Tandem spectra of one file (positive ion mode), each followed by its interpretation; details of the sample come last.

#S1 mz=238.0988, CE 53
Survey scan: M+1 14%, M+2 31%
67.0548 5 C5H7+
89.0388 10
115.0548 5 C9H7+
116.0625 7
125.0157 100 C7H6Cl+
128.0628 9
165.0108 5 C9H6ClO+
179.0626 7 C11H12Cl+
199.0312 5
203.8170 4
207.0580 9 C12H12ClO+
220.0882 8
238.0999 15 precursor
Call: Tentative: Ketamine (C13H16ClNO, [M+H]+), CNC1(c2ccccc2Cl)CCCCC1=O, or a close isomer. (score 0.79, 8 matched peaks). Eluted at 29.9 min.

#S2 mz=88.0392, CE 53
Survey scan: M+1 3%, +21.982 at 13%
58.0657 6
70.0654 13
71.0131 100 C3H3O2+
88.0396 20 precursor
Call: Composition C3H6NO2+; not identified further. Eluted at 29.9 min.

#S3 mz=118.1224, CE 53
52.0538 10
55.0547 41 C4H7+
55.9594 12
58.0657 61 C3H8N+
59.0733 20
60.0375 11
71.1006 10
72.0811 100 C4H10N+
91.9517 19
Call: Composition C6H16NO+; not identified further. Likely class: Organonitrogen compounds. Eluted at 29.9 min.
Ranked candidates for C6H16NO [M]+: 2-methylcholine, CC(O)C[N+](C)(C)C, p=10%; none of these, p=90%

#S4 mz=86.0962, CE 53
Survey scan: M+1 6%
52.0247 11
56.0500 37 C3H6N+
57.0577 12
58.0656 32 C3H8N+
71.0732 78
72.1066 13
86.0968 100 precursor
Call: Composition C5H12N+; not identified further. Likely class: Organonitrogen compounds. Eluted at 30.1 min.

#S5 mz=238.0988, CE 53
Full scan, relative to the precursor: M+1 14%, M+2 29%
89.0389 7 C7H5+
115.0548 12 C9H7+
116.0628 7
125.0157 100 C7H6Cl+
128.0622 9
129.0701 5 C10H9+
153.0705 6
163.0318 7 C10H8Cl+
164.1817 4
165.0114 5 C9H6ClO+
179.0628 6
207.0588 5
220.0890 9
238.1001 14 precursor
Call: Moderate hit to Ketamine, CNC1(c2ccccc2Cl)CCCCC1=O; C13H16ClNO as [M+H]+. The formula is firmer than the structure. Belongs to Benzenoids / Benzene and substituted derivatives. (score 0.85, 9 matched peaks). Eluted at 30.3 min.

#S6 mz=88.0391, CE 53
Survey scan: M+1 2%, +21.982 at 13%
70.0654 11
71.0130 100 C3H3O2+
88.0395 21 precursor
Call: Composition C3H6NO2+; not identified further. Eluted at 30.3 min.

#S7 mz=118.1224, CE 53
55.0548 34 C4H7+
58.0655 28 C3H8N+
72.0811 100 C4H10N+
Call: Composition C6H16NO+; not identified further. Likely class: Organonitrogen compounds. Eluted at 30.5 min.
Ranked candidates for C6H16NO [M]+: 2-methylcholine, CC(O)C[N+](C)(C)C, p=10%; none of these, p=90%

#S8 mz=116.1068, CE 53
70.0655 100 C4H8N+
71.0131 48
88.0395 30
91.9525 9
116.1071 9 precursor
Call: Composition C6H14NO+; not identified further. Eluted at 30.5 min.

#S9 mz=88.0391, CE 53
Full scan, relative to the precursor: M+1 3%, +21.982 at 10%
70.0290 4 C3H4NO+
70.0652 10
71.0130 100 C3H3O2+
88.0395 18 precursor
Call: Composition C3H6NO2+; not identified further. Eluted at 30.6 min.

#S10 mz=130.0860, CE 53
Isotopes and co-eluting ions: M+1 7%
71.0132 100 C3H3O2+
79.9772 58
84.0809 68 C5H10N+
88.1077 63
Call: Composition C6H12NO2+; not identified further. Eluted at 30.8 min.
Ranked candidates for C6H11NO2 [M+H]+: Pipecolic acid, O=C(O)C1CCCCN1, p=19%; cycloleucine, NC1(C(=O)O)CCCC1, p=5%; none of these, p=76%

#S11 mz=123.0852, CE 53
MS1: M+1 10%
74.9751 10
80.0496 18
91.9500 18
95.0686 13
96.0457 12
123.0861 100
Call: Unassigned. Eluted at 30.8 min.

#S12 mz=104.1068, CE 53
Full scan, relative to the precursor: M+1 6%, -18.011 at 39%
58.0656 39 C3H8N+
60.0812 52 C3H10N+
62.9761 4
100.0574 4
104.1073 100 precursor
Call: Composition C5H14NO+; not identified further. Eluted at 30.8 min.

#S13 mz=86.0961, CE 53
56.0499 27 C3H6N+
58.0656 46 C3H8N+
63.9454 11
71.0732 100
86.0967 66 precursor
Call: Composition C5H12N+; not identified further. Likely class: Organonitrogen compounds. Eluted at 30.8 min.

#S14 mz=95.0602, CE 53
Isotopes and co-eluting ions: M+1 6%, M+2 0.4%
54.0343 100 C3H4N+
Call: Composition C5H7N2+; not identified further. Eluted at 30.9 min.

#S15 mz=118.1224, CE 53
55.0547 35 C4H7+
57.0577 10
58.0656 52 C3H8N+
59.0494 11 C3H7O+
59.0734 22
72.0810 100 C4H10N+
88.0407 11
118.1228 29 precursor
Call: Composition C6H16NO+; not identified further. Likely class: Organonitrogen compounds. Eluted at 30.9 min.
Ranked candidates for C6H16NO [M]+: 2-methylcholine, CC(O)C[N+](C)(C)C, p=10%; none of these, p=90%

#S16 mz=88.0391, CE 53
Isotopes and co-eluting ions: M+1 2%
70.0289 4 C3H4NO+
70.0654 9
71.0130 100 C3H3O2+
88.0396 15 precursor
Call: Composition C3H6NO2+; not identified further. Eluted at 31.0 min.

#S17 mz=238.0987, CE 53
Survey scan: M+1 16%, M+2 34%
84.0684 7
89.0389 8 C7H5+
98.9996 6 C5H4Cl+
115.0547 10 C9H7+
125.0157 100 C7H6Cl+
128.0624 7
129.0707 10 C10H9+
163.0311 8 C10H8Cl+
179.0631 12
220.0889 8
238.0995 29 precursor
Call: Formula C13H16ClNO, ion [M+H]+. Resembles Ketamine (CNC1(c2ccccc2Cl)CCCCC1=O) but not peak for peak; possibly an isomer. Compound class: Benzene and substituted derivatives. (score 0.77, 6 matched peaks). Eluted at 31.0 min.

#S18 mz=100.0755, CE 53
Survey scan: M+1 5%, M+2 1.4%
58.0291 12 C2H4NO+
59.0325 11
60.0449 100 C2H6NO+
87.0883 9
Call: Composition C5H10NO+; not identified further. Eluted at 31.0 min.

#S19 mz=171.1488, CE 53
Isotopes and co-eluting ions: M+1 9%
53.9197 27
55.0547 39 C4H7+
65.9596 25
72.0446 100 C3H6NO+
103.9890 26
137.8658 28
Call: Composition C9H19N2O+; not identified further. Eluted at 31.1 min.
Ranked candidates for C9H18N2O [M+H]+: 3-Cyclohexyl-1,1-dimethylurea, CN(C)C(=O)NC1CCCCC1, p=17%; none of these, p=83%

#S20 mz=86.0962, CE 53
56.0499 18 C3H6N+
58.0656 43 C3H8N+
71.0733 87
79.9887 15
86.0967 100 precursor
Call: Composition C5H12N+; not identified further. Likely class: Organonitrogen compounds. Eluted at 31.2 min.

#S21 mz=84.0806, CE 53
56.0499 100 C3H6N+
74.0965 73
84.0812 99 precursor
Call: Composition C5H10N+; not identified further. Eluted at 31.3 min.
Ranked candidates for C5H11NO [M+H-H2O]+: N-Butylformamide, CCCCNC=O, p=17%; Diethylformamide, CCN(C=O)CC, p=3%; none of these, p=80%

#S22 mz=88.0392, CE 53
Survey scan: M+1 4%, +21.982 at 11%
58.0656 5
70.0654 10
71.0131 100 C3H3O2+
88.0396 17 precursor
Call: Composition C3H6NO2+; not identified further. Eluted at 31.3 min.

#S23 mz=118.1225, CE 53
53.9785 10
55.0547 41 C4H7+
58.0655 23 C3H8N+
59.0734 18
72.0810 100 C4H10N+
118.1227 28 precursor
Call: Composition C6H16NO+; not identified further. Likely class: Organonitrogen compounds. Eluted at 31.4 min.
Ranked candidates for C6H16NO [M]+: 2-methylcholine, CC(O)C[N+](C)(C)C, p=10%; none of these, p=90%

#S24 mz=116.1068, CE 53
70.0654 100 C4H8N+
71.0130 60
81.1067 7
88.0396 40
102.9693 8
Call: Composition C6H14NO+; not identified further. Eluted at 31.4 min.

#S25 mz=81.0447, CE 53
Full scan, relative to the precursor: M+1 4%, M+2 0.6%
53.9979 11
54.0344 100 C3H4N+
59.0463 5
81.0449 40 precursor
Call: Composition C4H5N2+; not identified further. Eluted at 31.5 min.
Ranked candidates for C4H4N2 [M+H]+: Pyrimidine, c1cncnc1, p=8%; Pyrazine, c1cnccn1, p=8%; Pyridazine, c1ccnnc1, p=3%; none of these, p=81%

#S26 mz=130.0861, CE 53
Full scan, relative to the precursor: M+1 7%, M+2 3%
57.0704 82 C4H9+
67.0335 67
71.0130 100 C3H3O2+
Call: Composition C6H12NO2+; not identified further. Eluted at 31.5 min.

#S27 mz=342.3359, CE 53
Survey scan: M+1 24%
57.0704 47 C4H9+
269.7122 37
283.2643 100 C18H35O2+
288.7144 41
342.3380 96 precursor
Call: Composition C21H44NO2+; not identified further. Eluted at 31.5 min.
Ranked candidates for C21H44NO2 [M]+: hexadecanoylcholine, CCCCCCCCCCCCCCCC(=O)OCC[N+](C)(C)C, p=35%; none of these, p=65%

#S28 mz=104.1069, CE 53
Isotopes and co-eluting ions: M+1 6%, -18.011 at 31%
58.0656 25 C3H8N+
60.0812 31 C3H10N+
63.9280 3
79.8834 3
104.1073 100 precursor
Call: Composition C5H14NO+; not identified further. Likely class: Organonitrogen compounds. Eluted at 31.5 min.

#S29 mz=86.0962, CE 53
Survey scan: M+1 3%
50.0379 19
52.9539 14
56.0499 20 C3H6N+
58.0656 89 C3H8N+
59.9629 17
69.0044 16
71.0733 100
86.0967 74 precursor
Call: Composition C5H12N+; not identified further. Eluted at 31.5 min.

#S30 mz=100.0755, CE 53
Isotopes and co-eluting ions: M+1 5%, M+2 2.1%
55.0407 10
58.0656 100 C3H8N+
59.0734 49
61.0401 70
87.0684 25
Call: Composition C5H10NO+; not identified further. Eluted at 31.6 min.

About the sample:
Sample origin: Rattus norvegicus
MS platform: Thermo Q Exactive Orbitrap
Study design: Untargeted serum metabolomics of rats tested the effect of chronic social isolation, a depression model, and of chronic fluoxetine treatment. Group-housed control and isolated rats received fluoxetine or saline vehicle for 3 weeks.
Time: 3 weeks treatment
Material: serum
Treatment: fluoxetine
Health: control (group housed)
Dose: 15 mg/kg/day
Project: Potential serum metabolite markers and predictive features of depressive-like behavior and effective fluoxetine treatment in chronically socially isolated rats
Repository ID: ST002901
